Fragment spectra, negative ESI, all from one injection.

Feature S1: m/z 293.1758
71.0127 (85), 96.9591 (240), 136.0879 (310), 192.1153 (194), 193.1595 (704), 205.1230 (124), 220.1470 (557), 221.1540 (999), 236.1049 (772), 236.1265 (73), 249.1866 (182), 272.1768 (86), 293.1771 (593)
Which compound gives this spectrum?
Formula only (level 4): ion C17H25O4-; adduct uncertain. Retention 1.8 min. Collision energy 40.
Peak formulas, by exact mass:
  293.1771 = precursor
  249.1866 = C16H25O2- (CO2 lost)
  236.1049 = C13H16O4-•
  221.1540 = C14H21O2- (C3H4O2 lost)
  220.1470 = C14H20O2-•
  205.1230 = C13H17O2- (C4H8O2 lost)
  193.1595 = C13H21O- (C4H4O3 lost)
  192.1153 = C12H16O2-•

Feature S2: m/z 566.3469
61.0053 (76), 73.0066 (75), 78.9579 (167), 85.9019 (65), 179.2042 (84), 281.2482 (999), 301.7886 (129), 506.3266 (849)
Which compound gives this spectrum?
Lipid: LPC 18:1 (C26H52NO7P, [M+HCOO]-). Retention 1.8 min. Collision energy 40.
Peak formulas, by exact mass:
  281.2482 = C18H33O2-

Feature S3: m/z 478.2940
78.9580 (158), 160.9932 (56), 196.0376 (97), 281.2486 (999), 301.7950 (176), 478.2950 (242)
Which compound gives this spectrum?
LPE 18:1, C23H46NO7P, [M-H]-; lysophosphatidylethanolamine by its class-specific fragments. Retention 1.8 min. Collision energy 40.
Peak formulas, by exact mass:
  478.2950 = precursor
  281.2486 = C18H33O2- (C5H12NO5P lost)
  196.0376 = C5H11NO5P-
  78.9580 = O3P-

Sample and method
Source: Homo sapiens
Acquired on: Thermo Q Exactive HF hybrid Orbitrap
Sample: treatment: mock infection (DMEM only); time: 4 days; strain: A549; material: A549 cells
Study: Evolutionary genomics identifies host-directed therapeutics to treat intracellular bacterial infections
